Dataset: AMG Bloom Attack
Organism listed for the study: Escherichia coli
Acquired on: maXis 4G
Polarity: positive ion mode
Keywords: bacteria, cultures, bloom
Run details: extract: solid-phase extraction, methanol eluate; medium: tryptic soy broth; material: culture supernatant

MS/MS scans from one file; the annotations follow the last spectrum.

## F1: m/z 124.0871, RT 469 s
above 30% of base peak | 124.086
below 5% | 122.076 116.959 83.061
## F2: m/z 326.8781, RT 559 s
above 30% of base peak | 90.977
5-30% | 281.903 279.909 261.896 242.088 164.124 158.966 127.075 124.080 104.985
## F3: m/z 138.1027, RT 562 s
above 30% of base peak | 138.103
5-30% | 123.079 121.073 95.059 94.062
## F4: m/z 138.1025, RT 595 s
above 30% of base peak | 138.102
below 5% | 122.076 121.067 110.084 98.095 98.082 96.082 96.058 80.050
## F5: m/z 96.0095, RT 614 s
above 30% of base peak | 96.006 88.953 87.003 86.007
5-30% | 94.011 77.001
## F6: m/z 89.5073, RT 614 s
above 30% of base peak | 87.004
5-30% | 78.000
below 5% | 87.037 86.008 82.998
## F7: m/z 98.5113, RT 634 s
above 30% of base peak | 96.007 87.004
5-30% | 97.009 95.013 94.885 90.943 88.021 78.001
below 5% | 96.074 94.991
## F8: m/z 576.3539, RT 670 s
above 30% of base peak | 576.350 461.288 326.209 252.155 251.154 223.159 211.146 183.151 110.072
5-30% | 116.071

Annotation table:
F1 (124.0871): Ion formula C6H10N3+; adduct and structure open.
Annotated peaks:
124.086: precursor
83.061: C4H7N2+ loss of C2H3N
F2 (326.8781): No confident match or formula.
F3 (138.1027): Likely formula C7H11N3 ([M+H]+, ion C7H12N3+).
Chance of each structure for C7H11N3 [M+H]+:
2,4,6-triaminotoluene, Cc1c(N)cc(N)cc1N (0.28)
6-N,6-N-dimethylpyridine-2,6-diamine, CN(C)c1cccc(N)n1 (0.08)
none of these (0.64)
Annotated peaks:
138.103: precursor
95.059: C5H7N2+ loss of C2H5N
F4 (138.1025): Likely formula C7H11N3 ([M+H]+, ion C7H12N3+).
Chance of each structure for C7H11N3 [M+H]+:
Isaxonine, CC(C)Nc1ncccn1 (0.32)
none of these (0.68)
Annotated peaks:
138.102: precursor
98.095: C6H12N+ loss of CN2
96.082: C6H10N+ loss of CH2N2
80.050: C5H6N+ loss of C2H6N2
F5 (96.0095): No annotation.
F6 (89.5073): Unknown.
F7 (98.5113): No confident match or formula.
F8 (576.3539): Likely formula C28H45N7O6 ([M+H]+, ion C28H46N7O6+). Likely class: Polypeptides.
Chance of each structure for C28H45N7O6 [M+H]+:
CC(C)CC(NC(=O)C1CCCN1C(=O)C(CC(C)C)NC(=O)C(N)Cc1cnc[nH]1)C(=O)N1CCCC1C(=O)O (0.13)
CCC(C)C(NC(=O)C1CCCN1C(=O)C(NC(=O)C(N)Cc1cnc[nH]1)C(C)CC)C(=O)N1CCCC1C(=O)O (in silico) (0.04)
CCC(C)C(NC(=O)C(N)Cc1cnc[nH]1)C(=O)N1CCCC1C(=O)NC(CC(C)C)C(=O)N1CCCC1C(=O)O (in silico) (0.03)
none of these (0.80)
Annotated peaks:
576.350: precursor
251.154: C17H19N2+
211.146: C16H19+
116.071: C5H10NO2+
110.072: C5H8N3+
